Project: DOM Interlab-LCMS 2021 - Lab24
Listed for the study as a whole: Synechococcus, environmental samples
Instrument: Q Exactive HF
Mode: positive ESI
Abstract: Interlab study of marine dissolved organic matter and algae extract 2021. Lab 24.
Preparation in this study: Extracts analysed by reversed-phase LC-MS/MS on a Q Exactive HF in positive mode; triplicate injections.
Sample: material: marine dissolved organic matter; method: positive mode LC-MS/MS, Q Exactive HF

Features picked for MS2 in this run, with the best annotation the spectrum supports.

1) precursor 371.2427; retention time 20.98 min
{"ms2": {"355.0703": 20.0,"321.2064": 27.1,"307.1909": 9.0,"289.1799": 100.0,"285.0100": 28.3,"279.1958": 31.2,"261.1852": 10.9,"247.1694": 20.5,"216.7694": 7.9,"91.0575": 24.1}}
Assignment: Likely formula C20H34O6 ([M+H]+, ion C20H35O6+). (p = 0.97).
Peak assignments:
- 261.1852 = C17H25O2+ loss of C3H10O4
- 279.1958 = C17H27O3+ loss of C3H8O3
- 289.1799 = C18H25O3+ loss of C2H10O3
- 307.1909 = C18H27O4+ loss of C2H8O2
- 321.2064 = C19H29O4+ loss of CH6O2

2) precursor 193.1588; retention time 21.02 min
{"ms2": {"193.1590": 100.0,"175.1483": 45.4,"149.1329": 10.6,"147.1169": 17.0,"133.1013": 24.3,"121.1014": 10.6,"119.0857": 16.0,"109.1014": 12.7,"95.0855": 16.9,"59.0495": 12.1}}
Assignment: The ion is C13H21O+. (p = 1.00).
Peak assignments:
- 59.0495 = C3H7O+ loss of C10H14
- 95.0855 = C7H11+ loss of C6H10O
- 109.1014 = C8H13+ loss of C5H8O
- 119.0857 = C9H11+ loss of C4H10O
- 121.1014 = C9H13+ loss of C4H8O
- 133.1013 = C10H13+ loss of C3H8O
- 147.1169 = C11H15+ loss of C2H6O
- 149.1329 = C11H17+ loss of C2H4O
- 175.1483 = C13H19+ loss of H2O
- 193.1590 = C13H21O+ (precursor)

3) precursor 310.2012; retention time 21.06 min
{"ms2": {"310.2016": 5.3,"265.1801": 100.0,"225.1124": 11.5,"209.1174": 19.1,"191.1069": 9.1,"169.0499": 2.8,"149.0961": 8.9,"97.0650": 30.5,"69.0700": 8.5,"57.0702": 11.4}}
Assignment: The ion is C17H28NO4+. (p = 0.99).
Peak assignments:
- 57.0702 = C4H9+
- 69.0700 = C5H9+
- 97.0650 = C6H9O+
- 149.0961 = C10H13O+ loss of C7H15NO3
- 191.1069 = C12H15O2+ loss of C5H13NO2
- 209.1174 = C12H17O3+ loss of C5H11NO
- 225.1124 = C12H17O4+ loss of C5H11N
- 265.1801 = C16H25O3+ loss of CH3NO
- 310.2016 = C17H28NO4+ (precursor)

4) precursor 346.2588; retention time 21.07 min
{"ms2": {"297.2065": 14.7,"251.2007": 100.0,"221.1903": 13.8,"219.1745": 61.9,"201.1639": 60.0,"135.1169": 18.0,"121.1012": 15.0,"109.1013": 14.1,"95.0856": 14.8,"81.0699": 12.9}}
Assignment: The ion is C18H36NO5+. (p = 1.00).
Peak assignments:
- 81.0699 = C6H9+
- 95.0856 = C7H11+
- 109.1013 = C8H13+
- 121.1012 = C9H13+
- 135.1169 = C10H15+
- 201.1639 = C15H21+ loss of C3H15NO5
- 219.1745 = C15H23O+ loss of C3H13NO4
- 221.1903 = C15H25O+ loss of C3H11NO4
- 251.2007 = C16H27O2+ loss of C2H9NO3
- 297.2065 = C17H29O4+ loss of CH7NO

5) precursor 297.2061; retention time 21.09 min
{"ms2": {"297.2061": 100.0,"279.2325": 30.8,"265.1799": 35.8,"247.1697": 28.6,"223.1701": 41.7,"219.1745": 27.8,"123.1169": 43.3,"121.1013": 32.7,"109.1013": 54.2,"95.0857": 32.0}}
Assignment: The ion is C17H29O4+. (p = 0.94).
Peak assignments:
- 95.0857 = C7H11+
- 109.1013 = C8H13+ loss of C9H16O4
- 121.1013 = C9H13+ loss of C8H16O4
- 123.1169 = C9H15+ loss of C8H14O4
- 219.1745 = C15H23O+ loss of C2H6O3
- 223.1701 = C14H23O2+ loss of C3H6O2
- 247.1697 = C16H23O2+ loss of CH6O2
- 265.1799 = C16H25O3+ loss of CH4O
- 297.2061 = C17H29O4+ (precursor)

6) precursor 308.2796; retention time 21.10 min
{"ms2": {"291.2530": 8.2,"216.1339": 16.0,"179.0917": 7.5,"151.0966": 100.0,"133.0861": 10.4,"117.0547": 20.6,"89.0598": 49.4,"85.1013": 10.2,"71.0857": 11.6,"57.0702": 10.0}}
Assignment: Likely formula C16H34O4 ([M+NH4]+, ion C16H38NO4+). Class: Organooxygen compounds. (p = 0.96).
Peak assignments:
- 57.0702 = C4H9+
- 71.0857 = C5H11+
- 85.1013 = C6H13+
- 117.0547 = C5H9O3+ loss of C11H29NO
- 151.0966 = C6H15O4+ loss of C10H23N
- 291.2530 = C16H35O4+ loss of NH3
Ranked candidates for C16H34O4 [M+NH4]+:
- 2-[2-(2-decoxyethoxy)ethoxy]ethanol, CCCCCCCCCCOCCOCCOCCO, p=46%
- 2-[2-(2-decan-2-yloxyethoxy)ethoxy]ethanol, CCCCCCCCC(C)OCCOCCOCCO, p=14%
- something else, p=40%

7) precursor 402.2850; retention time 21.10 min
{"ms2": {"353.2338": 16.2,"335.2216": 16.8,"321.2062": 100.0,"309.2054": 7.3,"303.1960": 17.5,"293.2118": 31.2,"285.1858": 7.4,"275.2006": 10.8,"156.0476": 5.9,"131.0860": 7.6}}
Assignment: Likely formula C21H36O6 ([M+NH4]+, ion C21H40NO6+). (p = 0.96).
Peak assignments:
- 131.0860 = C10H11+
- 275.2006 = C18H27O2+ loss of C3H13NO4
- 285.1858 = C19H25O2+ loss of C2H15NO4
- 293.2118 = C18H29O3+ loss of C3H11NO3
- 303.1960 = C19H27O3+ loss of C2H13NO3
- 309.2054 = C18H29O4+ loss of C3H11NO2
- 321.2062 = C19H29O4+ loss of C2H11NO2
- 335.2216 = C20H31O4+ loss of CH9NO2

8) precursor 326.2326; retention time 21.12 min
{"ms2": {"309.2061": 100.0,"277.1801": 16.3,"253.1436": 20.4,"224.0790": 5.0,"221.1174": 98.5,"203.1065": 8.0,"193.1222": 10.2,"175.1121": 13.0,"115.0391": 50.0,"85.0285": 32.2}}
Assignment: Best ion formula, uncertain: C18H32NO4+. (p = 0.82).
Peak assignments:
- 85.0285 = C4H5O2+
- 115.0391 = C5H7O3+
- 175.1121 = C12H15O+ loss of C6H17NO3
- 193.1222 = C12H17O2+ loss of C6H15NO2
- 253.1436 = C14H21O4+ loss of C4H11N
- 277.1801 = C17H25O3+ loss of CH7NO
- 309.2061 = C18H29O4+ loss of NH3

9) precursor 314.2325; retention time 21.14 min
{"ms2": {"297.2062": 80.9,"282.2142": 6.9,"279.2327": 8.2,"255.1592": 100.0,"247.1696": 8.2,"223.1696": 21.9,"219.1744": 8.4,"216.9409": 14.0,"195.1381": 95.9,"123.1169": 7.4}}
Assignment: The ion is C17H32NO4+. (p = 0.99).
Peak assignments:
- 123.1169 = C9H15+ loss of C8H17NO4
- 195.1381 = C12H19O2+ loss of C5H13NO2
- 219.1744 = C15H23O+ loss of C2H9NO3
- 223.1696 = C14H23O2+ loss of C3H9NO2
- 247.1696 = C16H23O2+ loss of CH9NO2
- 255.1592 = C14H23O4+ loss of C3H9N
- 297.2062 = C17H29O4+ loss of NH3

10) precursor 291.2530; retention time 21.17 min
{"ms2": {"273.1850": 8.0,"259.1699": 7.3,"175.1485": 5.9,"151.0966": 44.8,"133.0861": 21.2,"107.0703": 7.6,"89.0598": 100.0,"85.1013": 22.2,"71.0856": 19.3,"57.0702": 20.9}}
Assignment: Likely formula C16H34O4 ([M+H]+, ion C16H35O4+). Class: Organooxygen compounds. (p = 0.93).
Peak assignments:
- 57.0702 = C4H9+
- 71.0856 = C5H11+
- 85.1013 = C6H13+
- 107.0703 = C4H11O3+ loss of C12H24O
- 151.0966 = C6H15O4+ loss of C10H20
- 175.1485 = C13H19+ loss of C3H16O4
Ranked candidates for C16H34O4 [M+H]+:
- 2-[2-(2-decoxyethoxy)ethoxy]ethanol, CCCCCCCCCCOCCOCCOCCO, p=30%
- 2-[2-[2-(8-methylnonoxy)ethoxy]ethoxy]ethanol, CC(C)CCCCCCCOCCOCCOCCO, p=16%
- 2-[2-[2-(7-methylnonoxy)ethoxy]ethoxy]ethanol, CCC(C)CCCCCCOCCOCCOCCO, p=6%
- 2-[2-[2-(3-methylnonoxy)ethoxy]ethoxy]ethanol, CCCCCCC(C)CCOCCOCCOCCO, p=6%
- something else, p=42%

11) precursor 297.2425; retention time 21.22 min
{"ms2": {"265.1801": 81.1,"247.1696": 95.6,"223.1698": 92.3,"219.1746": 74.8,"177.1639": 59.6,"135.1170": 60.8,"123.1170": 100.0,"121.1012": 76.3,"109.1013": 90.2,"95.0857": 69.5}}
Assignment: The ion is C18H33O3+. (p = 1.00).
Peak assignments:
- 95.0857 = C7H11+
- 109.1013 = C8H13+ loss of C10H20O3
- 121.1012 = C9H13+ loss of C9H20O3
- 123.1170 = C9H15+ loss of C9H18O3
- 135.1170 = C10H15+ loss of C8H18O3
- 177.1639 = C13H21+ loss of C5H12O3
- 219.1746 = C15H23O+ loss of C3H10O2
- 223.1698 = C14H23O2+ loss of C4H10O

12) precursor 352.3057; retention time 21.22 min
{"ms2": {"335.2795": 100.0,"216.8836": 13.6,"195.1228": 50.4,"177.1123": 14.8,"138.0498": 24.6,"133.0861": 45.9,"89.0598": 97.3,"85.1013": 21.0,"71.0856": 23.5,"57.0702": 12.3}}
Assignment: Likely formula C18H38O5 ([M+NH4]+, ion C18H42NO5+). Class: Organooxygen compounds. (p = 0.95).
Peak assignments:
- 57.0702 = C4H9+
- 71.0856 = C5H11+
- 85.1013 = C6H13+
- 195.1228 = C8H19O5+ loss of C10H23N
- 335.2795 = C18H39O5+ loss of NH3
Ranked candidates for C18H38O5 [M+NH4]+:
- 2-[2-[2-(2-decoxyethoxy)ethoxy]ethoxy]ethanol, CCCCCCCCCCOCCOCCOCCOCCO, p=37%
- 2-[2-[2-[2-(8-methylnonoxy)ethoxy]ethoxy]ethoxy]ethanol, CC(C)CCCCCCCOCCOCCOCCOCCO, p=5%
- something else, p=58%

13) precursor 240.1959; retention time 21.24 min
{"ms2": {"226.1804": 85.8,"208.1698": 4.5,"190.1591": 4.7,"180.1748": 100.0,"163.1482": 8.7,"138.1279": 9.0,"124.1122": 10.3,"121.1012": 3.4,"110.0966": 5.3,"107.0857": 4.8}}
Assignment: The ion is C14H26NO2+. (p = 0.99).
Peak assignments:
- 107.0857 = C8H11+ loss of C6H15NO2
- 110.0966 = C7H12N+ loss of C7H14O2
- 124.1122 = C8H14N+ loss of C6H12O2
- 138.1279 = C9H16N+ loss of C5H10O2
- 163.1482 = C12H19+ loss of C2H7NO2
- 180.1748 = C12H22N+ loss of C2H4O2
- 190.1591 = C13H20N+ loss of CH6O2
- 208.1698 = C13H22NO+ loss of CH4O
- 226.1804 = C13H24NO2+ loss of CH2

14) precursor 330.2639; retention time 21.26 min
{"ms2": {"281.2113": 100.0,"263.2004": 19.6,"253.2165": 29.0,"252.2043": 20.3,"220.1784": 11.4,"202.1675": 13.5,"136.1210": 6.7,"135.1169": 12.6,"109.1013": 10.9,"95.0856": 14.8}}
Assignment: Likely formula C18H32O4 ([M+NH4]+, ion C18H36NO4+). (p = 0.95).
Peak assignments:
- 95.0856 = C7H11+
- 109.1013 = C8H13+
- 135.1169 = C10H15+ loss of C8H21NO4
- 253.2165 = C16H29O2+ loss of C2H7NO2
- 263.2004 = C17H27O2+ loss of CH9NO2
- 281.2113 = C17H29O3+ loss of CH7NO

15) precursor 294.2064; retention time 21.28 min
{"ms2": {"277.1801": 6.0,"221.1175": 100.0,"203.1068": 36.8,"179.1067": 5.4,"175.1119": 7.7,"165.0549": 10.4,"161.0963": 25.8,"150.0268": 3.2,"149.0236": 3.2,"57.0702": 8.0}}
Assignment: The ion is C17H28NO3+. Class: Benzene and substituted derivatives. (p = 1.00).
Peak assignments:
- 57.0702 = C4H9+
- 161.0963 = C11H13O+ loss of C6H15NO2
- 165.0549 = C9H9O3+ loss of C8H19N
- 175.1119 = C12H15O+ loss of C5H13NO2
- 179.1067 = C11H15O2+ loss of C6H13NO
- 221.1175 = C13H17O3+ loss of C4H11N
- 277.1801 = C17H25O3+ loss of NH3

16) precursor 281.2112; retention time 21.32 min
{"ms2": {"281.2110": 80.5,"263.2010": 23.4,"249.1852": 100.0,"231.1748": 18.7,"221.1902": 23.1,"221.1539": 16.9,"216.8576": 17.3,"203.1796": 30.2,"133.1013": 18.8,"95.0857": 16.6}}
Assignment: The ion is C17H29O3+. (p = 1.00) Possibly an in-source product of 14.
Peak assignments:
- 95.0857 = C7H11+ loss of C10H18O3
- 133.1013 = C10H13+ loss of C7H16O3
- 203.1796 = C15H23+ loss of C2H6O3
- 221.1539 = C14H21O2+ loss of C3H8O
- 221.1902 = C15H25O+ loss of C2H4O2
- 231.1748 = C16H23O+ loss of CH6O2
- 249.1852 = C16H25O2+ loss of CH4O
- 263.2010 = C17H27O2+ loss of H2O
- 281.2110 = C17H29O3+ (precursor)

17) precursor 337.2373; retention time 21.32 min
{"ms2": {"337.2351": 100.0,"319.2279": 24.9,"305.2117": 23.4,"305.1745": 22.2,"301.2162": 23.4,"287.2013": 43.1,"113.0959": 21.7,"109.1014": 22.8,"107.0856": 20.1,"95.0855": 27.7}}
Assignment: The ion is C20H33O4+. (p = 1.00).
Peak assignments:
- 95.0855 = C7H11+
- 107.0856 = C8H11+
- 109.1014 = C8H13+
- 113.0959 = C7H13O+
- 287.2013 = C19H27O2+ loss of CH6O2
- 301.2162 = C20H29O2+ loss of 2 H2O
- 305.2117 = C19H29O3+ loss of CH4O
- 319.2279 = C20H31O3+ loss of H2O
- 337.2351 = C20H33O4+ (precursor)

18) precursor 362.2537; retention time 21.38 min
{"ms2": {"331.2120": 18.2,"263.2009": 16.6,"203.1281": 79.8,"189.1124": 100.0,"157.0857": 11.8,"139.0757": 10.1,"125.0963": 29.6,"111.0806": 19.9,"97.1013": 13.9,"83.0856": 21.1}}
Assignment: The ion is C18H36NO6+. Class: Fatty Acyls. (p = 0.99).
Peak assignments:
- 83.0856 = C6H11+
- 97.1013 = C7H13+
- 111.0806 = C7H11O+
- 125.0963 = C8H13O+
- 139.0757 = C8H11O2+
- 157.0857 = C8H13O3+
- 189.1124 = C9H17O4+ loss of C9H19NO2
- 203.1281 = C10H19O4+ loss of C8H17NO2
- 263.2009 = C17H27O2+ loss of CH9NO4
- 331.2120 = C17H31O6+ loss of CH5N

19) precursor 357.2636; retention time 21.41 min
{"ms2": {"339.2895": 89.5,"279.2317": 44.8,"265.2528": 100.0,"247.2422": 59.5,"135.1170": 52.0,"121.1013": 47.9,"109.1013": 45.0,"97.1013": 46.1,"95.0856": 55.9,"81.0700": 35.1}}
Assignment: Likely formula C20H36O5 ([M+H]+, ion C20H37O5+). (p = 0.90).
Peak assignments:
- 81.0700 = C6H9+
- 95.0856 = C7H11+
- 97.1013 = C7H13+
- 109.1013 = C8H13+
- 121.1013 = C9H13+
- 135.1170 = C10H15+
- 247.2422 = C18H31+ loss of C2H6O5
- 265.2528 = C18H33O+ loss of C2H4O4
- 279.2317 = C18H31O2+ loss of C2H6O3

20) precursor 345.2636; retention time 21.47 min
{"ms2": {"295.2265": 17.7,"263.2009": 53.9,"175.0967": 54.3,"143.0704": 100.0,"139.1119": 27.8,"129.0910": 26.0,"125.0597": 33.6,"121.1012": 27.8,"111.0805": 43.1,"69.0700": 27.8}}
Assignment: Likely formula C19H36O5 ([M+H]+, ion C19H37O5+). (p = 0.96).
Peak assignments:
- 69.0700 = C5H9+
- 111.0805 = C7H11O+
- 121.1012 = C9H13+
- 125.0597 = C7H9O2+
- 129.0910 = C7H13O2+
- 139.1119 = C9H15O+
- 143.0704 = C7H11O3+
- 175.0967 = C8H15O4+ loss of C11H22O
- 263.2009 = C17H27O2+ loss of C2H10O3
- 295.2265 = C18H31O3+ loss of CH6O2

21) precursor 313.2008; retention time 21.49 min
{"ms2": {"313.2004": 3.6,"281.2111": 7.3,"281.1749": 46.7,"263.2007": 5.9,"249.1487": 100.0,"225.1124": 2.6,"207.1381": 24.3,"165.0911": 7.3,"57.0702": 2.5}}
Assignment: Best ion formula, uncertain: C17H29O5+. (p = 0.87).
Peak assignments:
- 165.0911 = C10H13O2+ loss of C7H16O3
- 207.1381 = C13H19O2+ loss of C4H10O3
- 249.1487 = C15H21O3+ loss of C2H8O2
- 281.1749 = C16H25O4+ loss of CH4O
- 313.2004 = C17H29O5+ (precursor)

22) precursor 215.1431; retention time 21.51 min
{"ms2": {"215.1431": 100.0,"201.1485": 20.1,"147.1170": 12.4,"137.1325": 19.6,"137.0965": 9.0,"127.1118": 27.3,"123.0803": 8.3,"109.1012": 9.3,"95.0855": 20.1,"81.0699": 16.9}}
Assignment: The ion is C15H19O+. (p = 1.00).
Peak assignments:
- 81.0699 = C6H9+ loss of C9H10O
- 95.0855 = C7H11+ loss of C8H8O
- 109.1012 = C8H13+ loss of C7H6O
- 123.0803 = C8H11O+ loss of C7H8
- 127.1118 = C8H15O+ loss of C7H4
- 137.0965 = C9H13O+ loss of C6H6
- 147.1170 = C11H15+ loss of C4H4O
- 215.1431 = C15H19O+ (precursor)

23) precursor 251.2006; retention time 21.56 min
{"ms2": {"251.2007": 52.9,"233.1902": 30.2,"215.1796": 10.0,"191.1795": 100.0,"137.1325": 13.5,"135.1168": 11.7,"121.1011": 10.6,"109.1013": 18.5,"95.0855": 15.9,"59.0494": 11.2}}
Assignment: Likely formula C16H26O2 ([M+H]+, ion C16H27O2+). (p = 0.96).
Peak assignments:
- 59.0494 = C3H7O+ loss of C13H20O
- 95.0855 = C7H11+ loss of C9H16O2
- 109.1013 = C8H13+ loss of C8H14O2
- 121.1011 = C9H13+ loss of C7H14O2
- 135.1168 = C10H15+ loss of C6H12O2
- 137.1325 = C10H17+ loss of C6H10O2
- 191.1795 = C14H23+ loss of C2H4O2
- 215.1796 = C16H23+ loss of 2 H2O
- 233.1902 = C16H25O+ loss of H2O
- 251.2007 = C16H27O2+ (precursor)
Ranked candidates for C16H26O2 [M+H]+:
- Sclareolide, CC1(C)CCCC2(C)C1CCC1(C)OC(=O)CC12, p=15%
- something else, p=85%

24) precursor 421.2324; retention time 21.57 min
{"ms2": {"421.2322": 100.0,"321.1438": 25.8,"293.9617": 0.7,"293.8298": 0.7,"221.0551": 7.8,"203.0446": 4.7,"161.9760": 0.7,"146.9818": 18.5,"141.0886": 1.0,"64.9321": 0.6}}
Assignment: Likely formula C18H39O7P ([M+Na]+, ion C18H39NaO7P+). Class: Organic phosphoric acids and derivatives. (p = 1.00).
Peak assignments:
- 141.0886 = C6H14NaO2+
- 146.9818 = C2H5NaO4P+
- 203.0446 = C6H13NaO4P+
- 221.0551 = C6H15NaO5P+
- 321.1438 = C12H27NaO6P+ loss of C6H12O
- 421.2322 = C18H39NaO7P+ (precursor)
Ranked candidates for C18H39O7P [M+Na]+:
- Tri(butoxyethyl)phosphate, CCCCOCCOP(=O)(OCCOCCCC)OCCOCCCC, p=17%
- something else, p=83%

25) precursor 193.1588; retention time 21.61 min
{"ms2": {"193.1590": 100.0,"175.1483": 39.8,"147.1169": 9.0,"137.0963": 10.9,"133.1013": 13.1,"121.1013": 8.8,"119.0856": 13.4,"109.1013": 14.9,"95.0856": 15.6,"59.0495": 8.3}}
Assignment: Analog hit: 12-Hydroxy lauric acid | O=C(O)CCCCCCCCCCCO | [M+H-2H2O]+ | delta +12.0000 | +C. That gives C13H21O+. The link is tentative.
Peak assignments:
- 59.0495 = C3H7O+ loss of C10H14
- 95.0856 = C7H11+ loss of C6H10O
- 109.1013 = C8H13+ loss of C5H8O
- 119.0856 = C9H11+ loss of C4H10O
- 121.1013 = C9H13+ loss of C4H8O
- 133.1013 = C10H13+ loss of C3H8O
- 137.0963 = C9H13O+ loss of C4H8
- 147.1169 = C11H15+ loss of C2H6O
- 175.1483 = C13H19+ loss of H2O
- 193.1590 = C13H21O+ (precursor)

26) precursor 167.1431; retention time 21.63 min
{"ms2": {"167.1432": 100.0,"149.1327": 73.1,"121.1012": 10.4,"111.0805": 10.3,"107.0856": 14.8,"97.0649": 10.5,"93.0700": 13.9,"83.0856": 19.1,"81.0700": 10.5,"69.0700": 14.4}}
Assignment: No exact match. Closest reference: 12-Hydroxy lauric acid, O=C(O)CCCCCCCCCCCO ([M+H-2H2O]+ 181.1587), shifted by -14.0157 (-CH2). That gives C11H19O+.
Peak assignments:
- 69.0700 = C5H9+ loss of C6H10O
- 81.0700 = C6H9+ loss of C5H10O
- 83.0856 = C6H11+ loss of C5H8O
- 93.0700 = C7H9+ loss of C4H10O
- 97.0649 = C6H9O+ loss of C5H10
- 107.0856 = C8H11+ loss of C3H8O
- 111.0805 = C7H11O+ loss of C4H8
- 121.1012 = C9H13+ loss of C2H6O
- 149.1327 = C11H17+ loss of H2O
- 167.1432 = C11H19O+ (precursor)

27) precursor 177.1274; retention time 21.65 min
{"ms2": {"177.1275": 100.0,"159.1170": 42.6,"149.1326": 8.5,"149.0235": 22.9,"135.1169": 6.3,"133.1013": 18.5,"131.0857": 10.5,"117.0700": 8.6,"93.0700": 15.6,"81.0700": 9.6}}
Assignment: The ion is C12H17O+. (p = 1.00).
Peak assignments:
- 81.0700 = C6H9+ loss of C6H8O
- 93.0700 = C7H9+ loss of C5H8O
- 117.0700 = C9H9+ loss of C3H8O
- 131.0857 = C10H11+ loss of C2H6O
- 133.1013 = C10H13+ loss of C2H4O
- 135.1169 = C10H15+ loss of C2H2O
- 149.1326 = C11H17+ loss of CO
- 159.1170 = C12H15+ loss of H2O
- 177.1275 = C12H17O+ (precursor)

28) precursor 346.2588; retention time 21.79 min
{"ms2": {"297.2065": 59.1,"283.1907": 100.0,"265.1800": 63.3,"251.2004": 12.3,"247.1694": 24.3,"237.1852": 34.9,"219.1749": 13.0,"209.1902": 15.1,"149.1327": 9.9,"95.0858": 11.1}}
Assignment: Likely formula C18H32O5 ([M+NH4]+, ion C18H36NO5+). (p = 0.93).
Peak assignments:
- 95.0858 = C7H11+
- 149.1327 = C11H17+ loss of C7H19NO5
- 209.1902 = C14H25O+ loss of C4H11NO4
- 219.1749 = C15H23O+ loss of C3H13NO4
- 237.1852 = C15H25O2+ loss of C3H11NO3
- 247.1694 = C16H23O2+ loss of C2H13NO3
- 251.2004 = C16H27O2+ loss of C2H9NO3
- 265.1800 = C16H25O3+ loss of C2H11NO2
- 283.1907 = C16H27O4+ loss of C2H9NO
- 297.2065 = C17H29O4+ loss of CH7NO

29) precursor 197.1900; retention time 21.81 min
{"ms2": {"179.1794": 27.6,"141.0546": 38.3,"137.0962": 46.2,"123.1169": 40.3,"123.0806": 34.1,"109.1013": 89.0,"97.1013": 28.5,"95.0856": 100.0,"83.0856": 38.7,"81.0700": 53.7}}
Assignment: The ion is C13H25O+. (p = 1.00).
Peak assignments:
- 81.0700 = C6H9+ loss of C7H16O
- 83.0856 = C6H11+ loss of C7H14O
- 95.0856 = C7H11+ loss of C6H14O
- 97.1013 = C7H13+ loss of C6H12O
- 109.1013 = C8H13+ loss of C5H12O
- 123.1169 = C9H15+ loss of C4H10O
- 179.1794 = C13H23+ loss of H2O

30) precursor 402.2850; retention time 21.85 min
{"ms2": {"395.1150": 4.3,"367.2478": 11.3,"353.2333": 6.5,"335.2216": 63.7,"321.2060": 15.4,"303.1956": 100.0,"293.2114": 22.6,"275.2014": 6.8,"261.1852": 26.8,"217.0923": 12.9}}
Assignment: Likely formula C21H36O6 ([M+NH4]+, ion C21H40NO6+). (p = 0.96).
Peak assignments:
- 275.2014 = C18H27O2+ loss of C3H13NO4
- 293.2114 = C18H29O3+ loss of C3H11NO3
- 303.1956 = C19H27O3+ loss of C2H13NO3
- 321.2060 = C19H29O4+ loss of C2H11NO2
- 335.2216 = C20H31O4+ loss of CH9NO2
- 353.2333 = C20H33O5+ loss of CH7NO
- 367.2478 = C21H35O5+ loss of H2O + NH3

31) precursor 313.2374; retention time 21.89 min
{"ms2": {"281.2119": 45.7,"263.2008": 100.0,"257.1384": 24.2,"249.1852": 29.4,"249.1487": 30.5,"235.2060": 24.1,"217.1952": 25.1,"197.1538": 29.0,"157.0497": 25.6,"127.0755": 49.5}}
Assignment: The ion is C18H33O4+. This ion alone may not settle the call. (p = 0.97).
Peak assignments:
- 127.0755 = C7H11O2+ loss of C11H22O2
- 157.0497 = C7H9O4+ loss of C11H24
- 197.1538 = C12H21O2+ loss of C6H12O2
- 217.1952 = C16H25+ loss of C2H8O4
- 235.2060 = C16H27O+ loss of C2H6O3
- 249.1852 = C16H25O2+ loss of C2H8O2
- 263.2008 = C17H27O2+ loss of CH6O2
- 281.2119 = C17H29O3+ loss of CH4O

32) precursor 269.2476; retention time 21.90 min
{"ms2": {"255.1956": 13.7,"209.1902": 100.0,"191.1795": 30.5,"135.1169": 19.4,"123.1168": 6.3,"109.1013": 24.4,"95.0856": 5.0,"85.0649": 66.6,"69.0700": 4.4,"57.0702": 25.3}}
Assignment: The ion is C17H33O2+. (p = 0.99).
Peak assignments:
- 57.0702 = C4H9+
- 69.0700 = C5H9+
- 85.0649 = C5H9O+ loss of C12H24O
- 95.0856 = C7H11+ loss of C10H22O2
- 109.1013 = C8H13+ loss of C9H20O2
- 123.1168 = C9H15+ loss of C8H18O2
- 135.1169 = C10H15+ loss of C7H18O2
- 191.1795 = C14H23+ loss of C3H10O2
- 209.1902 = C14H25O+ loss of C3H8O

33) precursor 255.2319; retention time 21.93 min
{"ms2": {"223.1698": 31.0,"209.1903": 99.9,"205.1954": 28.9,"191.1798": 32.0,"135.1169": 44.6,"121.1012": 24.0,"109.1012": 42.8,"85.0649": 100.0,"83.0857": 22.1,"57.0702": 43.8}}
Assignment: The ion is C16H31O2+. Class: Fatty Acyls. (p = 1.00).
Peak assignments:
- 57.0702 = C4H9+ loss of C12H22O2
- 83.0857 = C6H11+ loss of C10H20O2
- 85.0649 = C5H9O+ loss of C11H22O
- 109.1012 = C8H13+ loss of C8H18O2
- 121.1012 = C9H13+ loss of C7H18O2
- 135.1169 = C10H15+ loss of C6H16O2
- 191.1798 = C14H23+ loss of C2H8O2
- 205.1954 = C15H25+ loss of CH6O2
- 209.1903 = C14H25O+ loss of C2H6O

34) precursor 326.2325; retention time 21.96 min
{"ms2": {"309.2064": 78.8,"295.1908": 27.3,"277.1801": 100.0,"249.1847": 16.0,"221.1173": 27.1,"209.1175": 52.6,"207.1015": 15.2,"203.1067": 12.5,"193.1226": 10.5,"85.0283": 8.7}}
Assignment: Likely formula C18H28O4 ([M+NH4]+, ion C18H32NO4+). (p = 0.96).
Peak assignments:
- 85.0283 = C4H5O2+
- 193.1226 = C12H17O2+ loss of C6H15NO2
- 209.1175 = C12H17O3+ loss of C6H15NO
- 249.1847 = C16H25O2+ loss of C2H7NO2
- 277.1801 = C17H25O3+ loss of CH7NO
- 295.1908 = C17H27O4+ loss of CH5N
- 309.2064 = C18H29O4+ loss of NH3

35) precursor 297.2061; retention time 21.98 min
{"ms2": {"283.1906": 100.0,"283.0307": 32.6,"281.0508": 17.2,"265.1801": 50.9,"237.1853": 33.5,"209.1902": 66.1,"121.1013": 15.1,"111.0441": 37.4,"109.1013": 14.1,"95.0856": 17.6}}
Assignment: The ion is C17H29O4+. (p = 0.97).
Peak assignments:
- 95.0856 = C7H11+
- 109.1013 = C8H13+ loss of C9H16O4
- 111.0441 = C6H7O2+ loss of C11H22O2
- 121.1013 = C9H13+ loss of C8H16O4
- 209.1902 = C14H25O+ loss of C3H4O3
- 237.1853 = C15H25O2+ loss of C2H4O2
- 265.1801 = C16H25O3+ loss of CH4O
- 283.1906 = C16H27O4+ loss of CH2

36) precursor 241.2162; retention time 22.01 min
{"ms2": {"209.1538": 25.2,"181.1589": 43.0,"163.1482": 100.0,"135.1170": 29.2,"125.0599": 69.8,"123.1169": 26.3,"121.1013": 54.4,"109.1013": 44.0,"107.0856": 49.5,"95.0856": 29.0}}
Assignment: Likely formula C15H28O2 ([M+H]+, ion C15H29O2+). (p = 0.92).
Peak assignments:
- 95.0856 = C7H11+ loss of C8H18O2
- 107.0856 = C8H11+ loss of C7H18O2
- 109.1013 = C8H13+ loss of C7H16O2
- 121.1013 = C9H13+ loss of C6H16O2
- 123.1169 = C9H15+ loss of C6H14O2
- 163.1482 = C12H19+ loss of C3H10O2
- 181.1589 = C12H21O+ loss of C3H8O

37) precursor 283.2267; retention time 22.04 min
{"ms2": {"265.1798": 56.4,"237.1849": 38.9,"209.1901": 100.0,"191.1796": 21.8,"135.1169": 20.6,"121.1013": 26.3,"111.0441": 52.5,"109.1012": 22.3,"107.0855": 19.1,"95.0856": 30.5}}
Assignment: The ion is C17H31O3+. (p = 0.99).
Peak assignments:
- 95.0856 = C7H11+ loss of C10H20O3
- 107.0855 = C8H11+ loss of C9H20O3
- 109.1012 = C8H13+ loss of C9H18O3
- 111.0441 = C6H7O2+ loss of C11H24O
- 121.1013 = C9H13+ loss of C8H18O3
- 135.1169 = C10H15+ loss of C7H16O3
- 191.1796 = C14H23+ loss of C3H8O3
- 209.1901 = C14H25O+ loss of C3H6O2
- 237.1849 = C15H25O2+ loss of C2H6O

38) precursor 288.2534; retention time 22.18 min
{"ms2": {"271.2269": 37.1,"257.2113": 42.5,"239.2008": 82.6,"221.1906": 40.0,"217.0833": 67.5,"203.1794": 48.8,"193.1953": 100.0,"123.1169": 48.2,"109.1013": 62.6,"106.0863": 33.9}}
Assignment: The ion is C16H34NO3+. (p = 1.00).
Peak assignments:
- 109.1013 = C8H13+ loss of C8H21NO3
- 123.1169 = C9H15+ loss of C7H19NO3
- 193.1953 = C14H25+ loss of C2H9NO3
- 203.1794 = C15H23+ loss of CH11NO3
- 221.1906 = C15H25O+ loss of CH9NO2
- 239.2008 = C15H27O2+ loss of CH7NO
- 257.2113 = C15H29O3+ loss of CH5N
- 271.2269 = C16H31O3+ loss of NH3
